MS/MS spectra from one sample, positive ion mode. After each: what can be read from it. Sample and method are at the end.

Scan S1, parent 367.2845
95.049:1000 <C6H7O+>
97.065:273 <C6H9O+>
109.101:63 <C8H13+>
111.117:88 <C8H15+>
113.060:763 <C6H9O2+>
119.086:68 <C9H11+>
121.101:235 <C9H13+>
127.112:38
129.127:60 <C8H17O+>
145.101:67 <C11H13+>
159.117:54 <C12H15+>
161.133:61 <C12H17+>
163.112:45 <C11H15O+>
185.133:111 <C14H17+>
203.143:171
221.154:337 <C14H21O2+>
223.170:79 <C14H23O2+>
239.164:73 <C14H23O3+>
The ion is C22H39O4+. Confidence 0.95. Elutes at 10.9 min.

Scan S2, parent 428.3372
81.070:165 <C6H9+>
85.101:298 <C6H13+>
89.060:413
93.070:219 <C7H9+>
95.086:197 <C7H11+>
97.102:150 <C7H13+>
109.101:458 <C8H13+>
121.065:671 <C8H9O+>
133.086:202
155.107:327 <C9H15O2+>
165.091:407 <C10H13O2+>
172.133:587 <C9H18NO2+>
173.118:402 <C9H17O3+>
189.164:147 <C14H21+>
197.190:246 <C13H25O+>
207.175:187 <C14H23O+>
225.185:251 <C14H25O2+>
271.154:1000 <C14H23O5+>
The ion is C24H46NO5+. Confidence 1.00. Elutes at 10.9 min.

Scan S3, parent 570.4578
85.101:16
87.044:37
89.060:1000 <C4H9O2+>
131.070:21
133.086:665 <C6H13O3+>
177.112:190 <C8H17O4+>
221.138:24
239.149:16
283.175:36
327.201:32
371.228:271 <C16H35O9+>
570.457:15 <precursor>
C29H64NO9+; most likely C29H60O9 as [M+NH4]+. No structure assigned. Class: Organooxygen compounds. Confidence 0.96. Elutes at 11.1 min.
Structure candidates for C29H60O9 [M+NH4]+, most likely first: CCCCCCCCCCCC(C)OCCOCCOCCOCCOCCOCCOCCOCCO 26% | CCCCCCCCCCCCCOCCOCCOCCOCCOCCOCCOCCOCCO 14% | CCCCCCCCCCC(CC)OCCOCCOCCOCCOCCOCCOCCOCCO (in silico) 4% | CCCCCCC(CCCCCC)OCCOCCOCCOCCOCCOCCOCCOCCO (in silico) 3% | none of these 53%

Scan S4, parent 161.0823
79.029:163 <C4H3N2+ loss of C4H6N2>
92.049:16
93.045:202 <C5H5N2+ loss of C3H4N2>
95.060:34
96.044:30
105.070:17
107.060:38 <C6H7N2+ loss of C2H2N2>
108.056:16
111.055:22
119.060:43 <C7H7N2+ loss of CH2N2>
119.086:17
120.056:690 <C6H6N3+ loss of C2H3N>
121.064:910 <C6H7N3+•>
133.101:18
134.072:127 <C7H8N3+ loss of HCN>
135.067:16
138.066:163
161.082:1000 <precursor>
The ion is C8H9N4+. Confidence 1.00. Elutes at 11.1 min.

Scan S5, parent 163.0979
81.045:346 <C4H5N2+ loss of C4H6N2>
82.053:343
95.060:100 <C5H7N2+ loss of C3H4N2>
97.076:143 <C5H9N2+ loss of C3H2N2>
98.071:32
105.034:142
110.071:28
117.070:312
120.056:23
121.065:22
121.076:31
122.071:1000 <C6H8N3+ loss of C2H3N>
123.079:367 <C6H9N3+•>
136.087:316 <C7H10N3+ loss of HCN>
140.082:204
145.065:145
146.071:33
163.098:931 <precursor>
The ion is C8H11N4+. Confidence 1.00. Elutes at 11.0 min.

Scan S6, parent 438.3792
83.086:40 <C6H11+>
85.101:309 <C6H13+>
89.060:1000
95.049:67 <C6H7O+>
99.117:38
113.060:63 <C6H9O2+>
121.101:41 <C9H13+>
133.086:706
149.024:42
149.060:65
151.096:52 <C6H15O4+>
163.076:48
177.113:134
195.123:48 <C8H19O5+>
221.154:51 <C14H21O2+>
239.148:460 <C10H23O6+>
275.201:42
421.353:465 <C23H49O6+ loss of NH3>
C23H52NO6+; most likely C23H48O6 as [M+NH4]+. No structure assigned. Class: Organooxygen compounds. Confidence 0.96. Elutes at 10.9 min.
Structure candidates for C23H48O6 [M+NH4]+, most likely first: 2-[2-[2-[2-(2-tridecoxyethoxy)ethoxy]ethoxy]ethoxy]ethanol, CCCCCCCCCCCCCOCCOCCOCCOCCOCCO 30% | none of these 70%

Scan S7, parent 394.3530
81.070:55 <C6H9+>
85.065:126 <C5H9O+>
85.101:451 <C6H13+>
89.060:1000
95.049:179 <C6H7O+>
95.086:46 <C7H11+>
96.053:45
107.070:70 <C4H11O3+>
113.060:155 <C6H9O2+>
114.063:47
121.101:58 <C9H13+>
133.086:459
149.024:76
151.096:106 <C6H15O4+>
177.112:110
195.123:853 <C8H19O5+>
222.157:71
377.327:746 <C21H45O5+ loss of NH3>
C21H48NO5+; most likely C21H44O5 as [M+NH4]+. No structure assigned. Class: Organooxygen compounds. Confidence 0.95. Elutes at 10.9 min.
Structure candidates for C21H44O5 [M+NH4]+, most likely first: 2-[2-[2-(2-tridecoxyethoxy)ethoxy]ethoxy]ethanol, CCCCCCCCCCCCCOCCOCCOCCOCCO 39% | 2-[2-[2-[2-(11-methyldodecoxy)ethoxy]ethoxy]ethoxy]ethanol, CC(C)CCCCCCCCCCOCCOCCOCCOCCO 11% | CCCCCCCCCC(C)CCOCCOCCOCCOCCO (in silico) 3% | none of these 47%

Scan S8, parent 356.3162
81.070:217 <C6H9+>
83.086:215 <C6H11+>
93.070:76 <C7H9+>
95.086:573 <C7H11+>
97.101:192 <C7H13+>
109.101:444 <C8H13+>
111.081:90 <C7H11O+>
111.117:69 <C8H15+>
119.086:146 <C9H11+>
133.101:173 <C10H13+>
147.117:93 <C11H15+>
151.148:93 <C11H19+>
175.148:827 <C13H19+>
193.159:537 <C13H21O+>
210.186:125 <C13H24NO+>
211.169:247 <C13H23O2+>
212.201:80 <C13H26NO+>
228.196:1000 <C13H26NO2+>
The ion is C21H42NO3+. Confidence 0.94. Elutes at 11.1 min.

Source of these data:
Source given for the study: environmental samples
Instrument: Q Exactive
Study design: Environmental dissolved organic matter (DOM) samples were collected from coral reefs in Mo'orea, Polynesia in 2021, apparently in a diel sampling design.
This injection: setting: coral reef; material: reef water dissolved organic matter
Title: Moorea2021 Diel PearlJam Recharge
